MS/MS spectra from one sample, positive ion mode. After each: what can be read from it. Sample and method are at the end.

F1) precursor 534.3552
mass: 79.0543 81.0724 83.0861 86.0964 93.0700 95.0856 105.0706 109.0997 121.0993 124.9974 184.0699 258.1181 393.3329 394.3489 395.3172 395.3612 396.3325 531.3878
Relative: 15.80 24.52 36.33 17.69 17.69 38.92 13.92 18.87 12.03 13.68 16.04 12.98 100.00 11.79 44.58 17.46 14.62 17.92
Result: Tentative composition C27H53NO7P+. RT = 205 s.
Peak assignments: 395.3172: C24H43O4+; 393.3329: C25H45O3+; 121.0993: C9H13+; 109.0997: C8H13+; 105.0706: C8H9+; 95.0856: C7H11+; 93.0700: C7H9+; 86.0964: C5H12N+; 83.0861: C6H11+; 79.0543: C6H7+

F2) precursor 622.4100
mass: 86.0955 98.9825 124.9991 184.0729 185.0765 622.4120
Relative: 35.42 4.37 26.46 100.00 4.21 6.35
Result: C31H61NO9P+; most likely C31H61NO9P as [M]+. No structure assigned. Class: Glycerophospholipids. RT = 206 s.
Peak assignments: 98.9825: H4O4P+; 86.0955: C5H12N+

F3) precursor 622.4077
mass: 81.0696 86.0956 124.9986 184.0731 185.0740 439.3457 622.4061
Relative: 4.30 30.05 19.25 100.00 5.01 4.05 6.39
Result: C31H61NO9P+; most likely C31H61NO9P as [M]+. No structure assigned. RT = 207 s.
Peak assignments: 622.4061: C31H61NO9P+ precursor; 86.0956: C5H12N+; 81.0696: C6H9+

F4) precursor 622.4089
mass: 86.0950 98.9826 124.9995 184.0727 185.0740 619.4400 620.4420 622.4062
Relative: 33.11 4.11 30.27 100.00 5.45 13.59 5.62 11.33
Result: C31H61NO9P+; most likely C31H61NO9P as [M]+. No structure assigned. RT = 209 s.
Peak assignments: 622.4062: C31H61NO9P+ precursor; 98.9826: H4O4P+; 86.0950: C5H12N+

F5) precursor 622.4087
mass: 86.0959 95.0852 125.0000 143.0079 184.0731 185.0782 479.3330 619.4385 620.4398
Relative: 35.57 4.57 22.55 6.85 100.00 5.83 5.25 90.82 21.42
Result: Lipid PC 23:1;O (C31H60NO9P, [M+H]+); chains and positions are not fixed. RT = 211 s.
Peak assignments: 479.3330: C28H47O6+; 143.0079: C2H8O5P+; 95.0852: C7H11+; 86.0959: C5H12N+

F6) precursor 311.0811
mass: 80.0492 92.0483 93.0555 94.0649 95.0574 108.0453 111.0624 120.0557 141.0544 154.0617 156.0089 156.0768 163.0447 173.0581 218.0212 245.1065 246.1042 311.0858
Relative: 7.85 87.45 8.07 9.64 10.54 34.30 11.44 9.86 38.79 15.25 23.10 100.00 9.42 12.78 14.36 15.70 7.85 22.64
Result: Tentative: Sulfadimethoxine (C12H14N4O4S, [M+H]+), n1c(OC)cc(NS(=O)(=O)c2ccc(N)cc2)nc1OC, or a close isomer. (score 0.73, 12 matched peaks). RT = 216 s.
Peak assignments: 218.0212: C6H8N3O4S+ (loss of C6H7N); 156.0768: C6H10N3O2+; 141.0544: C7H9O3+; 93.0555: C3H9O3+; 92.0483: C6H6N+; 80.0492: C5H6N+

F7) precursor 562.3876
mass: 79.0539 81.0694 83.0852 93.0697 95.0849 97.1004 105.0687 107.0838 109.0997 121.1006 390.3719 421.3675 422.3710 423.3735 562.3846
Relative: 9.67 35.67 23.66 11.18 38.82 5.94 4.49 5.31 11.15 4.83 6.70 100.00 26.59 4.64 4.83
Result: Level 3: LPE 24:2 | C29H56NO7P | [M+H]+. RT = 217 s.
Peak assignments: 562.3846: C29H57NO7P+ precursor; 421.3675: C27H49O3+; 390.3719: C26H48NO+; 121.1006: C9H13+; 109.0997: C8H13+; 107.0838: C8H11+; 105.0687: C8H9+; 97.1004: C7H13+; 95.0849: C7H11+; 93.0697: C7H9+; 83.0852: C6H11+; 81.0694: C6H9+; 79.0539: C6H7+

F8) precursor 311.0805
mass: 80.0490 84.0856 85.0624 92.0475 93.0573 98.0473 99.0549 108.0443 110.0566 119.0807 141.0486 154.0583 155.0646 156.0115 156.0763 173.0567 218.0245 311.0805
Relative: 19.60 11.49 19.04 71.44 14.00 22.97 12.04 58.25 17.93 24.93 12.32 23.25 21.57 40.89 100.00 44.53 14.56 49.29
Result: [M+H]+ of C12H14N4O4S. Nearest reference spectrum Sulfadimethoxine, c1(OC)cc(NS(=O)(=O)c2ccc(N)cc2)nc(OC)n1; the fit is partial, so an isomer is as likely. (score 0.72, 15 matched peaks). RT = 217 s.
Peak assignments: 311.0805: C12H15N4O4S+ precursor; 218.0245: C11H8NO2S+ (loss of CH7N3O2); 156.0763: C6H10N3O2+; 156.0115: C6H6NO2S+; 141.0486: C6H9N2S+; 108.0443: C6H6NO+; 99.0549: C4H7N2O+; 92.0475: C6H6N+; 80.0490: C5H6N+

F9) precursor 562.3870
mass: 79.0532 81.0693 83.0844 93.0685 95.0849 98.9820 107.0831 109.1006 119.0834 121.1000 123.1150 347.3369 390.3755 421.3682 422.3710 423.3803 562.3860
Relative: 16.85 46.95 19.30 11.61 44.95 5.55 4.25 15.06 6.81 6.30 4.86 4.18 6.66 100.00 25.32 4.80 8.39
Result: Level 3: LPE 24:2 | C29H56NO7P | [M+H]+. RT = 218 s.
Peak assignments: 562.3860: C29H57NO7P+ precursor; 423.3803: C27H51O3+; 421.3682: C27H49O3+; 123.1150: C9H15+; 121.1000: C9H13+; 119.0834: C9H11+; 109.1006: C8H13+; 98.9820: H4O4P+; 95.0849: C7H11+; 93.0685: C7H9+; 83.0844: C6H11+; 81.0693: C6H9+; 79.0532: C6H7+

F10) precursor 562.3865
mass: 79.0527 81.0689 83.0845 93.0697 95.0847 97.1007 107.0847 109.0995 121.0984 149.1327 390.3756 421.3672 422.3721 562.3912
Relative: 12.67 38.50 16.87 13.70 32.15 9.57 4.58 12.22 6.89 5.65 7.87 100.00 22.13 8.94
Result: lysophosphatidylethanolamine; LPE 24:2; C29H56NO7P; [M+H]+. RT = 220 s.
Peak assignments: 421.3672: C27H49O3+; 149.1327: C11H17+; 109.0995: C8H13+; 107.0847: C8H11+; 97.1007: C7H13+; 95.0847: C7H11+; 93.0697: C7H9+; 83.0845: C6H11+; 81.0689: C6H9+; 79.0527: C6H7+

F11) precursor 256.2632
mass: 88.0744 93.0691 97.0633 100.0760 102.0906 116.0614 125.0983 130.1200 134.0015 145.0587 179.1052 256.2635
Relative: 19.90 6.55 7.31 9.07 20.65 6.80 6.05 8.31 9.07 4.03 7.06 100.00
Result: C16H34NO+; most likely C16H33NO as [M+H]+. No structure assigned. RT = 221 s.
Ranked candidates for C16H33NO [M+H]+: 35% Palmitamide, CCCCCCCCCCCCCCCC(N)=O; 65% something else
Peak assignments: 256.2635: C16H34NO+ precursor; 102.0906: C5H12NO+; 100.0760: C5H10NO+; 97.0633: C6H9O+; 93.0691: C7H9+; 88.0744: C4H10NO+

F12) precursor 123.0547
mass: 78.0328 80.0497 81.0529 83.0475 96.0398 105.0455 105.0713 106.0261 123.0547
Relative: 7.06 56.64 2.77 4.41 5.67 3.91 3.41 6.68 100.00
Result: Ion formula C6H7N2O+; adduct and structure open. RT = 228 s.
Peak assignments: 123.0547: C6H7N2O+ precursor; 105.0455: C6H5N2+ (loss of H2O); 83.0475: C5H7O+ (loss of CN2); 80.0497: C5H6N+ (loss of HNCO); 78.0328: C5H4N+ (loss of CH3NO)

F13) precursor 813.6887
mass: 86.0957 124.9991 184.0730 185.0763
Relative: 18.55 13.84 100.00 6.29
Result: Lipid: SM 42:2;O2 (C47H93N2O6P, [M+H]+). RT = 228 s.
Peak assignments: 86.0957: C5H12N+

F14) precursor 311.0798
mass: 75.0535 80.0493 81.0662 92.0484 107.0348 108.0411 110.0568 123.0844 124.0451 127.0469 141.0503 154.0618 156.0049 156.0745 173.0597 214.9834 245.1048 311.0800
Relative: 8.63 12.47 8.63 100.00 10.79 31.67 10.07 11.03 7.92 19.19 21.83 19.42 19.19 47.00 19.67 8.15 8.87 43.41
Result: C12H14N4O4S, [M+H]+: Sulfadimethoxine or an isomer (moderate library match). COc1cc(NS(=O)(=O)c2ccc(N)cc2)nc(OC)n1. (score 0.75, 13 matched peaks). RT = 231 s.
Peak assignments: 311.0800: C12H15N4O4S+ precursor; 156.0745: C6H10N3O2+; 92.0484: C6H6N+; 80.0493: C5H6N+

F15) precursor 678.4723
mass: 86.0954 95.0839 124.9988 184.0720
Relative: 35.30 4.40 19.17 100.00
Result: Ion formula C35H69NO9P+; adduct and structure open. Class: Glycerophospholipids. RT = 232 s.
Peak assignments: 95.0839: C7H11+; 86.0954: C5H12N+

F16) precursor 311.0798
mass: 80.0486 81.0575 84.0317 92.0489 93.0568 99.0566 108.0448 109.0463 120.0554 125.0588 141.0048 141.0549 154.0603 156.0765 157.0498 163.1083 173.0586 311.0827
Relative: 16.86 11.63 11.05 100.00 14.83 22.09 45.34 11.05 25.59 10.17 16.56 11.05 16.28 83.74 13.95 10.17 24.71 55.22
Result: C12H14N4O4S, [M+H]+: Sulfadimethoxine or an isomer (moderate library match). COc1cc(NS(=O)(=O)c2ccc(N)cc2)nc(OC)n1. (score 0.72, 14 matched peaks). RT = 251 s.
Peak assignments: 311.0827: C12H15N4O4S+ precursor; 156.0765: C6H10N3O2+; 154.0603: C6H8N3O2+; 141.0549: C7H9O3+; 125.0588: C7H9O2+; 108.0448: C6H6NO+; 92.0489: C6H6N+; 80.0486: C5H6N+

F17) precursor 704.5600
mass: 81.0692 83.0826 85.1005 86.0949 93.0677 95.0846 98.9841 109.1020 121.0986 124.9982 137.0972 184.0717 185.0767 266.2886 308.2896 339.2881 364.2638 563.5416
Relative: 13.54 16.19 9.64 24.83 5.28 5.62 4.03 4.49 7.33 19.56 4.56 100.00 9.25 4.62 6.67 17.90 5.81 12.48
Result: Ion formula C39H79NO7P+; adduct and structure open. RT = 253 s.
Peak assignments: 563.5416: C37H71O3+; 339.2881: C21H39O3+; 109.1020: C8H13+; 98.9841: H4O4P+; 95.0846: C7H11+; 93.0677: C7H9+; 86.0949: C5H12N+; 85.1005: C6H13+; 81.0692: C6H9+

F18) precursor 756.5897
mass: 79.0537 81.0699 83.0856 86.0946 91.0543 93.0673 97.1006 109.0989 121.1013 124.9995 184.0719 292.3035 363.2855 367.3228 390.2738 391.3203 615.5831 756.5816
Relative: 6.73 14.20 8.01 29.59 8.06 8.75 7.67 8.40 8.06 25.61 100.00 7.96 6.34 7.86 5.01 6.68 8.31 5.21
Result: Precursor ion composition C43H83NO7P+; no structure assigned. RT = 259 s.
Peak assignments: 756.5816: C43H83NO7P+ precursor; 391.3203: C25H43O3+; 363.2855: C23H39O3+; 121.1013: C9H13+; 109.0989: C8H13+; 97.1006: C7H13+; 91.0543: C7H7+; 86.0946: C5H12N+; 83.0856: C6H11+; 81.0699: C6H9+; 79.0537: C6H7+

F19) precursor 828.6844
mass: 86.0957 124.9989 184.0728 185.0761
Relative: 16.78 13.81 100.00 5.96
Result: Level 3: PC O-40:2 | C48H94NO7P | [M+H]+. RT = 262 s.
Peak assignments: 86.0957: C5H12N+

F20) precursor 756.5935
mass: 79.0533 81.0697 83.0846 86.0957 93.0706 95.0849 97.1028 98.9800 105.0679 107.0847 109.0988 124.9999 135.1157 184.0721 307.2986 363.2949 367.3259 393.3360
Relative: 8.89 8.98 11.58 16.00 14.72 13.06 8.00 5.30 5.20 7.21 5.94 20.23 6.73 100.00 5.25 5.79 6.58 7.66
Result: Precursor ion composition C43H83NO7P+; no structure assigned. RT = 262 s.
Peak assignments: 393.3360: C25H45O3+; 307.2986: C21H39O+; 135.1157: C10H15+; 107.0847: C8H11+; 105.0679: C8H9+; 95.0849: C7H11+; 93.0706: C7H9+; 86.0957: C5H12N+; 83.0846: C6H11+; 81.0697: C6H9+; 79.0533: C6H7+

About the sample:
Organisms in the study include: Mus musculus, Trypanosoma cruzi
MS platform: maXis
Study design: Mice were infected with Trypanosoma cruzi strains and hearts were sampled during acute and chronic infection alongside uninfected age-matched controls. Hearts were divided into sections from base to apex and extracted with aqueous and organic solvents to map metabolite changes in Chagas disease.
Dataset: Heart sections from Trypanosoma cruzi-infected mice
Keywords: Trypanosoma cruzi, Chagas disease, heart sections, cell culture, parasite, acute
